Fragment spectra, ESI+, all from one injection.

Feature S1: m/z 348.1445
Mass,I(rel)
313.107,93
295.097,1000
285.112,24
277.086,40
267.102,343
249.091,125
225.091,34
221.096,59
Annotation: Ion formula C18H22NO6+; adduct and structure open. Elutes at 4.9 min.
Peak assignments: 221.096: C16H13O+ loss of C2H9NO5; 249.091: C17H13O2+ loss of CH9NO4; 267.102: C17H15O3+ loss of CH7NO3; 277.086: C18H13O3+ loss of H9NO3; 295.097: C18H15O4+ loss of 2 H2O + NH3; 313.107: C18H17O5+ loss of H2O + NH3

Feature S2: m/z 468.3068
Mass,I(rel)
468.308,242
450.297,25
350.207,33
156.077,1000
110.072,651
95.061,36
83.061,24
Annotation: C24H42N3O6+; most likely C24H41N3O6 as [M+H]+. No structure assigned. Likely class: Carboxylic acids and derivatives. Elutes at 4.9 min.
Peak assignments: 110.072: C5H8N3+; 156.077: C6H10N3O2+; 468.308: precursor

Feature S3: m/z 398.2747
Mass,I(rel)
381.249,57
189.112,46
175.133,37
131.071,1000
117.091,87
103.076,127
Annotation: C18H40NO8+; most likely C18H36O8 as [M+NH4]+. No structure assigned. Likely class: Organooxygen compounds. Elutes at 5.4 min.
Possible structures for C18H36O8 [M+NH4]+ (probability): 0.14 CC(O)COC(C)COC(C)COC(C)COC(C)COC(C)C(=O)O (in silico); 0.05 CC(O)COC(C)COC(C)COC(C)C(=O)OC(C)COC(C)CO; 0.81 something else
Peak assignments: 103.076: C5H11O2+; 117.091: C6H13O2+; 131.071: C6H11O3+; 189.112: C9H17O4+; 381.249: C18H37O8+ loss of NH3

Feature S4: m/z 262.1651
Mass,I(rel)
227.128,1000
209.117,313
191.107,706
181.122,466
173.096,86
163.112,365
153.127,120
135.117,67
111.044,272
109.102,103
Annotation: C12H24NO5+; most likely C12H20O5 as [M+NH4]+. No structure assigned. Elutes at 5.0 min.
Possible structures for C12H20O5 [M+NH4]+ (probability): 0.30 4-Oxododecanedioic acid, O=C(O)CCCCCCCC(=O)CCC(=O)O; 0.04 6-Oxododecanedioic acid, O=C(O)CCCCCC(=O)CCCCC(=O)O; 0.66 something else
Peak assignments: 109.102: C8H13+ loss of C4H11NO5; 111.044: C6H7O2+ loss of C6H17NO3; 135.117: C10H15+ loss of C2H9NO5; 153.127: C10H17O+ loss of C2H7NO4; 163.112: C11H15O+ loss of CH9NO4; 173.096: C12H13O+ loss of H11NO4; 181.122: C11H17O2+ loss of CH7NO3; 191.107: C12H15O2+ loss of H9NO3; 209.117: C12H17O3+ loss of 2 H2O + NH3; 227.128: C12H19O4+ loss of H2O + NH3

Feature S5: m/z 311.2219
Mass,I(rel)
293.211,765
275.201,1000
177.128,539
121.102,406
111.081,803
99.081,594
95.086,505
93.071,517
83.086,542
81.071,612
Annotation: Ion formula C18H31O4+; adduct and structure open. Elutes at 5.0 min.
Peak assignments: 81.071: C6H9+; 83.086: C6H11+; 93.071: C7H9+; 95.086: C7H11+; 99.081: C6H11O+; 111.081: C7H11O+; 121.102: C9H13+ loss of C9H18O4; 177.128: C12H17O+ loss of C6H14O3; 275.201: C18H27O2+ loss of 2 H2O; 293.211: C18H29O3+ loss of H2O

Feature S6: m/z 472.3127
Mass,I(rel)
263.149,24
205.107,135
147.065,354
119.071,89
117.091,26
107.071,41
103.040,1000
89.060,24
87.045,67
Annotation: C21H46NO10+; most likely C21H42O10 as [M+NH4]+. No structure assigned. Likely class: Carboxylic acids and derivatives. Elutes at 5.4 min.
Peak assignments: 87.045: C4H7O2+; 103.040: C4H7O3+; 107.071: C4H11O3+; 119.071: C5H11O3+; 147.065: C6H11O4+; 205.107: C9H17O5+

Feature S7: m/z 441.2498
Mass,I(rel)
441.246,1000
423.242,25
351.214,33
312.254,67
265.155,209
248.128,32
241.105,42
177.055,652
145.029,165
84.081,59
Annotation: Unknown. Elutes at 5.2 min.

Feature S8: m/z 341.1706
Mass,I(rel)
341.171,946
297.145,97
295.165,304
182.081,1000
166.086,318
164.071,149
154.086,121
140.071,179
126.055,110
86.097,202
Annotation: Ion formula C16H25N2O6+; adduct and structure open. Likely class: Carboxylic acids and derivatives. Elutes at 5.0 min.
Peak assignments: 86.097: C5H12N+; 126.055: C6H8NO2+; 140.071: C7H10NO2+; 154.086: C8H12NO2+ loss of C8H13NO4; 164.071: C9H10NO2+ loss of C7H15NO4; 166.086: C9H12NO2+ loss of C7H13NO4; 182.081: C9H12NO3+ loss of C7H13NO3; 295.165: C15H23N2O4+ loss of CH2O2; 297.145: C14H21N2O5+ loss of C2H4O; 341.171: precursor

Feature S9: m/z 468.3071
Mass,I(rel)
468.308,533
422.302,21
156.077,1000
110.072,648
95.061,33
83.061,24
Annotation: Ion formula C24H42N3O6+; adduct and structure open. Likely class: Carboxylic acids and derivatives. Elutes at 5.5 min.
Peak assignments: 110.072: C5H8N3+; 156.077: C6H10N3O2+; 468.308: precursor

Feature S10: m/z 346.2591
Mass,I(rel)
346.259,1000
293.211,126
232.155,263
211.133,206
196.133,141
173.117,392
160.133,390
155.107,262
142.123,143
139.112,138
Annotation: C18H36NO5+; most likely C18H35NO5 as [M+H]+. No structure assigned. Elutes at 5.5 min.
Peak assignments: 139.112: C9H15O+; 142.123: C8H16NO+; 155.107: C9H15O2+ loss of C9H21NO3; 160.133: C8H18NO2+ loss of C10H18O3; 173.117: C9H17O3+ loss of C9H19NO2; 232.155: C11H22NO4+ loss of C7H14O; 293.211: C18H29O3+ loss of 2 H2O + NH3; 346.259: precursor

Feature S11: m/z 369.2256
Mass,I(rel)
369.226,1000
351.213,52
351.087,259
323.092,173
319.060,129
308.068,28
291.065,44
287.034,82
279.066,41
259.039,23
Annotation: No confident match or formula. Elutes at 5.2 min.

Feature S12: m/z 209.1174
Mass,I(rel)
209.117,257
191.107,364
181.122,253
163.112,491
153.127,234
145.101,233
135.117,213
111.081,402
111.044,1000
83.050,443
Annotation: Ion formula C12H17O3+; adduct and structure open. May be an in-source fragment. Elutes at 5.0 min.
Peak assignments: 83.050: C5H7O+ loss of C7H10O2; 111.044: C6H7O2+ loss of C6H10O; 111.081: C7H11O+ loss of C5H6O2; 135.117: C10H15+ loss of C2H2O3; 145.101: C11H13+ loss of CH2O2 + H2O; 153.127: C10H17O+ loss of C2O2; 163.112: C11H15O+ loss of CH2O2; 181.122: C11H17O2+ loss of CO; 191.107: C12H15O2+ loss of H2O; 209.117: precursor

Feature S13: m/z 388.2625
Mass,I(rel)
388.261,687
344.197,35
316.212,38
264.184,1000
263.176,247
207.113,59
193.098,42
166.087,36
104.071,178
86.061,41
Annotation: No annotation. Elutes at 5.3 min.

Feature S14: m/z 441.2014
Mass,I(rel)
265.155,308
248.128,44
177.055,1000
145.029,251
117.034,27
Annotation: Neutral formula C24H28N2O6 ([M+H]+); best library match Diferuloyl putrescine, SMILES COc1cc(C=CC(=O)NCCCCNC(=O)C=Cc2ccc(O)c(OC)c2)ccc1O. Elutes at 5.4 min.
Peak assignments: 117.034: C8H5O+; 145.029: C9H5O2+; 177.055: C10H9O3+ feruloyl acylium; 248.128: C14H18NO3+ from *CCCCNC(=O)C=Cc1ccc(O)c(OC)c1; 265.155: C14H21N2O3+ from *NCCCCNC(=O)C=Cc1ccc(O)c(OC)c1

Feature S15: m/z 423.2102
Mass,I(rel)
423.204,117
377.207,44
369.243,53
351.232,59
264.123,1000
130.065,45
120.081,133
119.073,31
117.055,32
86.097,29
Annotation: C21H31N2O7+; most likely C21H30N2O7 as [M+H]+. No structure assigned. Likely class: Carboxylic acids and derivatives. Elutes at 5.3 min.
Possible structures for C21H30N2O7 [M+H]+ (probability): 0.10 CC(C)CC(NC(=O)C(Cc1ccccc1)NC(CCCC(=O)O)C(=O)O)C(=O)O (in silico); 0.04 CCC(C)C(NC(=O)C(Cc1ccccc1)NC(CCCC(=O)O)C(=O)O)C(=O)O (in silico); 0.86 something else
Peak assignments: 120.081: C8H10N+; 130.065: C9H8N+; 264.123: C14H18NO4+ loss of C7H13NO3; 377.207: C20H29N2O5+ loss of CH2O2

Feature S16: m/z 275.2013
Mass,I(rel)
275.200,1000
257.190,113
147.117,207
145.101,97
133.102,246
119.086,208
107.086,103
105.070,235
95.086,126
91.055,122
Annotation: Ion formula C18H27O2+; adduct and structure open. Likely class: Fatty Acyls. Elutes at 5.3 min.
Peak assignments: 91.055: C7H7+ loss of C11H20O2; 95.086: C7H11+ loss of C11H16O2; 105.070: C8H9+ loss of C10H18O2; 107.086: C8H11+ loss of C10H16O2; 119.086: C9H11+ loss of C9H16O2; 133.102: C10H13+ loss of C8H14O2; 145.101: C11H13+ loss of C7H14O2; 147.117: C11H15+ loss of C7H12O2; 257.190: C18H25O+ loss of H2O; 275.200: precursor

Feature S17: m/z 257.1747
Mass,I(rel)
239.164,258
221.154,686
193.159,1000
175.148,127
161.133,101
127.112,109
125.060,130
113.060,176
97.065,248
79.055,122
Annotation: Ion formula C14H25O4+; adduct and structure open. Elutes at 5.3 min.
Peak assignments: 79.055: C6H7+ loss of C8H18O4; 97.065: C6H9O+ loss of C8H16O3; 113.060: C6H9O2+ loss of C8H16O2; 125.060: C7H9O2+ loss of C7H16O2; 127.112: C8H15O+ loss of C6H10O3; 161.133: C12H17+ loss of C2H8O4; 175.148: C13H19+ loss of CH6O4; 193.159: C13H21O+ loss of CH2O2 + H2O; 221.154: C14H21O2+ loss of 2 H2O; 239.164: C14H23O3+ loss of H2O

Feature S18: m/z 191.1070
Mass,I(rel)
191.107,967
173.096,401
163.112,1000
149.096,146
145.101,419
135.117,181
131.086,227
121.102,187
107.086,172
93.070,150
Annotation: Ion formula C12H15O2+; adduct and structure open. Elutes at 5.0 min.
Peak assignments: 93.070: C7H9+ loss of C5H6O2; 107.086: C8H11+ loss of C4H4O2; 121.102: C9H13+ loss of C3H2O2; 131.086: C10H11+ loss of C2H4O2; 135.117: C10H15+ loss of C2O2; 145.101: C11H13+ loss of CH2O2; 149.096: C10H13O+ loss of C2H2O; 163.112: C11H15O+ loss of CO; 173.096: C12H13O+ loss of H2O; 191.107: precursor

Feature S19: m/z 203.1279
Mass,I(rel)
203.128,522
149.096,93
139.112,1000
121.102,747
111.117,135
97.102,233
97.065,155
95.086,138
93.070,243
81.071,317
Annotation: [M+H]+ of C10H18O4. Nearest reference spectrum Sebacic acid, O=C(O)CCCCCCCCC(=O)O; the fit is partial, so an isomer is as likely. Lipid shorthand: FA 10:1;O2. Elutes at 5.3 min.
Peak assignments: 81.071: C6H9+ loss of C4H10O4; 93.070: C7H9+ loss of C3H10O4; 95.086: C7H11+ loss of C3H8O4; 97.065: C6H9O+ loss of C4H10O3; 97.102: C7H13+ loss of C3H6O4; 111.117: C8H15+ loss of C2H4O4; 121.102: C9H13+ loss of CH6O4; 139.112: C9H15O+ loss of CH2O2 + H2O; 149.096: C10H13O+ loss of 3 H2O; 203.128: precursor

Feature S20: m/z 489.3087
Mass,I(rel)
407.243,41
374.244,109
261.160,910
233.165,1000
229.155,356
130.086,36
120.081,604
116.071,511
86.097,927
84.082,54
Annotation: C26H41N4O5+; most likely C26H40N4O5 as [M+H]+. No structure assigned. Elutes at 5.5 min.
Possible structures for C26H40N4O5 [M+H]+ (probability): 0.09 CCC(C)C(N)C(=O)NC(Cc1ccccc1)C(=O)NC(C(=O)N1CCCC1C(=O)O)C(C)CC (in silico); 0.03 CCC(C)C(N)C(=O)NC(Cc1ccccc1)C(=O)NC(CC(C)C)C(=O)N1CCCC1C(=O)O (in silico); 0.03 CCC(C)C(NC(=O)C(Cc1ccccc1)NC(=O)C(N)CC(C)C)C(=O)N1CCCC1C(=O)O (in silico); 0.85 something else
Peak assignments: 84.082: C5H10N+; 86.097: C5H12N+; 116.071: C5H10NO2+; 120.081: C8H10N+; 229.155: C11H21N2O3+; 233.165: C14H21N2O+; 261.160: C15H21N2O2+; 374.244: C21H32N3O3+ loss of C5H9NO2

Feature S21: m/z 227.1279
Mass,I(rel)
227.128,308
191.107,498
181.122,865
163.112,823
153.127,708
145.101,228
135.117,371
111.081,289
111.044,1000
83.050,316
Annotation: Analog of 4-Oxododecanedioic acid (O=C(O)CCCCCCCC(=O)CCC(=O)O); mass difference -18.0106, -H2O. That gives C12H19O4+. The scaffold is a hypothesis. Elutes at 5.0 min.
Peak assignments: 83.050: C5H7O+ loss of C7H12O3; 111.044: C6H7O2+ loss of C6H12O2; 111.081: C7H11O+ loss of C5H8O3; 135.117: C10H15+ loss of C2H4O4; 145.101: C11H13+ loss of CH6O4; 153.127: C10H17O+ loss of C2H2O3; 163.112: C11H15O+ loss of CH2O2 + H2O; 181.122: C11H17O2+ loss of CH2O2; 191.107: C12H15O2+ loss of 2 H2O; 227.128: precursor

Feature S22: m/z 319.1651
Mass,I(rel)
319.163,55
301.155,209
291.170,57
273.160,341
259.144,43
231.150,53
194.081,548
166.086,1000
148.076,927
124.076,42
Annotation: C17H23N2O4+; most likely C17H22N2O4 as [M+H]+. No structure assigned. Elutes at 5.0 min.
Peak assignments: 124.076: C7H10NO+ loss of C10H13NO3; 148.076: C9H10NO+ loss of C8H13NO3; 166.086: C9H12NO2+ loss of C8H11NO2; 194.081: C10H12NO3+ loss of C7H11NO; 231.150: C14H19N2O+ loss of C3H4O3; 259.144: C15H19N2O2+ loss of C2H4O2; 273.160: C16H21N2O2+ loss of CH2O2; 291.170: C16H23N2O3+ loss of CO; 301.155: C17H21N2O3+ loss of H2O; 319.163: precursor

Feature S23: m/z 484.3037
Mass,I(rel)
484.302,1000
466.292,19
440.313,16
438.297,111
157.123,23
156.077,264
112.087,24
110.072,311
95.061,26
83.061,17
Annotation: Level 3: related to the [M+H]+ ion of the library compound, CCCCCCCCCCCC(=O)NC(Cc1c[nH]cn1)C(=O)O, with +C6H10O4 (+146.0579 Da). Formula C24H41N3O7, [M+H]+. The formula is firmer than the structure. Elutes at 5.2 min.
Peak assignments: 83.061: C4H7N2+; 95.061: C5H7N2+; 110.072: C5H8N3+; 112.087: C5H10N3+; 156.077: C6H10N3O2+; 438.297: C23H40N3O5+ loss of CH2O2; 466.292: C24H40N3O6+ loss of H2O; 484.302: precursor

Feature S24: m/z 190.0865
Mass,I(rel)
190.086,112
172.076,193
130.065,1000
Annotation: C11H12NO2+; most likely C11H11NO2 as [M+H]+. No structure assigned. Likely class: Indoles and derivatives. Elutes at 5.4 min.
Possible structures for C11H11NO2 [M+H]+ (probability): 0.28 Indole-3-propionic acid, O=C(O)CCc1c[nH]c2ccccc12; 0.72 something else
Peak assignments: 130.065: C9H8N+ loss of C2H4O2; 172.076: C11H10NO+ loss of H2O; 190.086: precursor

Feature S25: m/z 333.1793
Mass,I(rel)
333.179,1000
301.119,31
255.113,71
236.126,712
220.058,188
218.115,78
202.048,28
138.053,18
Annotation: C16H26N2NaO4+; most likely C16H26N2O4 as [M+Na]+. No structure assigned. Likely class: Carboxylic acids and derivatives. Elutes at 5.0 min.
Possible structures for C16H26N2O4 [M+Na]+ (probability): 0.17 O=C(CCC(=O)N1CCCC1C(=O)O)NC1CCCCCC1; 0.83 something else
Peak assignments: 218.115: C11H17NNaO2+ loss of C5H9NO2; 220.058: C9H11NNaO4+ loss of C7H15N; 236.126: C11H19NNaO3+ loss of C5H7NO; 333.179: precursor

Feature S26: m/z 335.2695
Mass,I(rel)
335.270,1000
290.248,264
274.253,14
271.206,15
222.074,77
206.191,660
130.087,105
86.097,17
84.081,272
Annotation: Ion formula C20H35N2O2+; adduct and structure open. Likely class: Carboxylic acids and derivatives. Elutes at 5.3 min.
Peak assignments: 84.081: C5H10N+; 130.087: C6H12NO2+; 206.191: C14H24N+ loss of C6H11NO2; 290.248: C19H32NO+ loss of CH3NO; 335.270: precursor

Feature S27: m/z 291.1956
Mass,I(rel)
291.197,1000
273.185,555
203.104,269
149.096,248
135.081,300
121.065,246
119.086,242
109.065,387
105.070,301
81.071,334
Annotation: Level 3: related to the [M+H]+ ion of 8-[3-oxo-2-[(E)-pent-2-enyl]cyclopenten-1-yl]octanoic acid, CCC=CCC1=C(CCCCCCCC(=O)O)CCC1=O, with -H2 (-2.0157 Da). So [M+H]+ of C18H26O3. Reads as two fewer hydrogens (one more ring or double bond). The formula is firmer than the structure. Elutes at 4.9 min.
Peak assignments: 81.071: C6H9+; 105.070: C8H9+ loss of C10H18O3; 109.065: C7H9O+ loss of C11H18O2; 119.086: C9H11+ loss of C9H16O3; 121.065: C8H9O+ loss of C10H18O2; 135.081: C9H11O+ loss of C9H16O2; 149.096: C10H13O+ loss of C8H14O2; 273.185: C18H25O2+ loss of H2O; 291.197: precursor

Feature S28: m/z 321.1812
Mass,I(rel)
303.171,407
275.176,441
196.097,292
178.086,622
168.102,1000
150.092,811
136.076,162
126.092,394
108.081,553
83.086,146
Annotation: C17H25N2O4+; most likely C17H24N2O4 as [M+H]+. No structure assigned. Elutes at 5.3 min.
Peak assignments: 83.086: C6H11+; 108.081: C7H10N+; 126.092: C7H12NO+ loss of C10H13NO3; 136.076: C8H10NO+ loss of C9H15NO3; 150.092: C9H12NO+ loss of C8H13NO3; 168.102: C9H14NO2+ loss of C8H11NO2; 178.086: C10H12NO2+ loss of C7H13NO2; 196.097: C10H14NO3+ loss of C7H11NO; 275.176: C16H23N2O2+ loss of CH2O2; 303.171: C17H23N2O3+ loss of H2O

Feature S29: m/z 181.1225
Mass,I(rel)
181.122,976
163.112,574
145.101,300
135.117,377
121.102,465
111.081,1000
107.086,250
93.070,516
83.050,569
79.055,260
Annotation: Ion formula C11H17O2+; adduct and structure open. Elutes at 5.0 min.
Peak assignments: 79.055: C6H7+ loss of C5H10O2; 83.050: C5H7O+ loss of C6H10O; 93.070: C7H9+ loss of C4H8O2; 107.086: C8H11+ loss of C3H6O2; 111.081: C7H11O+ loss of C4H6O; 121.102: C9H13+ loss of C2H4O2; 135.117: C10H15+ loss of CH2O2; 145.101: C11H13+ loss of 2 H2O; 163.112: C11H15O+ loss of H2O; 181.122: precursor

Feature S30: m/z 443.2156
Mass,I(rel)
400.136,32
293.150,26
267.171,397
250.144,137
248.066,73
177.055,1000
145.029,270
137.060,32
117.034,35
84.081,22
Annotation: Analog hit: Diferuloyl putrescine | COc1cc(C=CC(=O)NCCCCNC(=O)C=Cc2ccc(O)c(OC)c2)ccc1O | [M+H]+ | delta +2.0157 | +H2. So [M+H]+ of C24H30N2O6. Likely change: two more hydrogens (a reduced form). The formula is firmer than the structure. Elutes at 5.1 min.
Peak assignments: 117.034: C8H5O+; 145.029: C9H5O2+; 177.055: C10H9O3+; 250.144: C14H20NO3+ loss of C10H11NO3; 267.171: C14H23N2O3+ loss of C10H8O3; 293.150: C15H21N2O4+ loss of C9H10O2

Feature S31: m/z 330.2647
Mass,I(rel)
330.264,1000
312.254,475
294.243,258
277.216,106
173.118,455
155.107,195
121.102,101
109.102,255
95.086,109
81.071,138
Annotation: Ion formula C18H36NO4+; adduct and structure open. Elutes at 5.1 min.
Peak assignments: 81.071: C6H9+; 95.086: C7H11+; 109.102: C8H13+; 121.102: C9H13+; 155.107: C9H15O2+ loss of C9H21NO2; 173.118: C9H17O3+ loss of C9H19NO; 277.216: C18H29O2+ loss of 2 H2O + NH3; 294.243: C18H32NO2+ loss of 2 H2O; 312.254: C18H34NO3+ loss of H2O; 330.264: precursor

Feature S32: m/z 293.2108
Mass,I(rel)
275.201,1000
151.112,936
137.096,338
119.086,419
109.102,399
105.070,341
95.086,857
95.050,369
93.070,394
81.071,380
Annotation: No annotation. Elutes at 5.2 min.

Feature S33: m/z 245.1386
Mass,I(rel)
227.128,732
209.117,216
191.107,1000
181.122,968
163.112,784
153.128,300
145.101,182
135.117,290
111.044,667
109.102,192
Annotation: C12H21O5+; most likely C12H20O5 as [M+H]+. No structure assigned. Elutes at 5.0 min.
Possible structures for C12H20O5 [M+H]+ (probability): 0.18 4-Oxododecanedioic acid, O=C(O)CCCCCCCC(=O)CCC(=O)O; 0.82 something else
Peak assignments: 109.102: C8H13+ loss of C4H8O5; 111.044: C6H7O2+ loss of C6H14O3; 135.117: C10H15+ loss of C2H6O5; 145.101: C11H13+ loss of CH8O5; 153.128: C10H17O+ loss of C2H4O4; 163.112: C11H15O+ loss of CH6O4; 181.122: C11H17O2+ loss of CH2O2 + H2O; 191.107: C12H15O2+ loss of 3 H2O; 209.117: C12H17O3+ loss of 2 H2O; 227.128: C12H19O4+ loss of H2O

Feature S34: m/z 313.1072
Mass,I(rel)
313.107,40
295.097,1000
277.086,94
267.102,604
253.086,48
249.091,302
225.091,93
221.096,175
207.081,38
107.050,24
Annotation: C18H17O5+; most likely C18H16O5 as [M+H]+. No structure assigned. Elutes at 4.9 min.
Peak assignments: 221.096: C16H13O+ loss of C2H4O4; 225.091: C15H13O2+ loss of C3H4O3; 249.091: C17H13O2+ loss of CH2O2 + H2O; 253.086: C16H13O3+ loss of C2H4O2; 267.102: C17H15O3+ loss of CH2O2; 277.086: C18H13O3+ loss of 2 H2O; 295.097: C18H15O4+ loss of H2O; 313.107: precursor

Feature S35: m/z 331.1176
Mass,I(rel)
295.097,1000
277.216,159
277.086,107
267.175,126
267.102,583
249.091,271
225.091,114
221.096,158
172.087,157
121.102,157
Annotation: C18H19O6+; most likely C18H18O6 as [M+H]+. No structure assigned. Elutes at 4.9 min.
Peak assignments: 121.102: C9H13+; 221.096: C16H13O+ loss of C2H6O5; 225.091: C15H13O2+ loss of C3H6O4; 249.091: C17H13O2+ loss of CH6O4; 267.102: C17H15O3+ loss of CH2O2 + H2O; 277.086: C18H13O3+ loss of 3 H2O; 295.097: C18H15O4+ loss of 2 H2O

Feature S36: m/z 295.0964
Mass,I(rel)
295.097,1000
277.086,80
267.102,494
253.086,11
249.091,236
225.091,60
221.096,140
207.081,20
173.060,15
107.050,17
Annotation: Ion formula C18H15O4+; adduct and structure open. Elutes at 4.9 min.
Peak assignments: 207.081: C15H11O+ loss of C3H4O3; 221.096: C16H13O+ loss of C2H2O3; 225.091: C15H13O2+ loss of C3H2O2; 249.091: C17H13O2+ loss of CH2O2; 267.102: C17H15O3+ loss of CO; 277.086: C18H13O3+ loss of H2O; 295.097: precursor

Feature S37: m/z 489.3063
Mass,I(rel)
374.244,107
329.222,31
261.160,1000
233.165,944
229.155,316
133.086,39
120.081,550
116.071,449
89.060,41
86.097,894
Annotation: C26H41N4O5+; most likely C26H40N4O5 as [M+H]+. No structure assigned. Likely class: Polypeptides. Elutes at 5.0 min.
Possible structures for C26H40N4O5 [M+H]+ (probability): 0.09 CCC(C)C(N)C(=O)NC(Cc1ccccc1)C(=O)NC(C(=O)N1CCCC1C(=O)O)C(C)CC (in silico); 0.03 CCC(C)C(N)C(=O)NC(Cc1ccccc1)C(=O)NC(CC(C)C)C(=O)N1CCCC1C(=O)O (in silico); 0.03 CCC(C)C(NC(=O)C(Cc1ccccc1)NC(=O)C(N)CC(C)C)C(=O)N1CCCC1C(=O)O (in silico); 0.85 something else
Peak assignments: 86.097: C5H12N+; 116.071: C5H10NO2+; 120.081: C8H10N+; 229.155: C11H21N2O3+; 233.165: C14H21N2O+; 261.160: C15H21N2O2+; 374.244: C21H32N3O3+ loss of C5H9NO2

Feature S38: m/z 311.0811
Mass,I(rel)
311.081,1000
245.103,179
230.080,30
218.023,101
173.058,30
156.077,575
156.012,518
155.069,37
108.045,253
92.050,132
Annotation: C12H14N4O4S, seen as [M+H]+. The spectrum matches Sulfadimethoxine, N(c1cc(OC)nc(OC)n1)S(=O)(=O)c1ccc(N)cc1 (MSI level 2). Compound class: Benzenoids > Benzene and substituted derivatives. Elutes at 5.2 min.
Peak assignments: 92.050: C6H6N+ from *c1ccc(N)cc1; 108.045: C6H6NO+; 156.012: C6H6NO2S+ from *S(=O)(=O)c1ccc(N)cc1; 156.077: C6H10N3O2+ from *Nc1cc(OC)nc(OC)n1; 218.023: C6H8N3O4S+ from *S(=O)(=O)Nc1cc(OC)nc(OC)n1; 245.103: C12H13N4O2+ loss of H2O2S; 311.081: precursor

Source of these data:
Sample origin: Mus musculus
MS platform: Q Exactive
Study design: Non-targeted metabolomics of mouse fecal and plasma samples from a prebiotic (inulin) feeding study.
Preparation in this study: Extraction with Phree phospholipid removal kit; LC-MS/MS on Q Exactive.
Sample: extract: Phree phospholipid removal kit; material: feces; treatment: inulin prebiotic
Project: Plasma and Fecal Samples
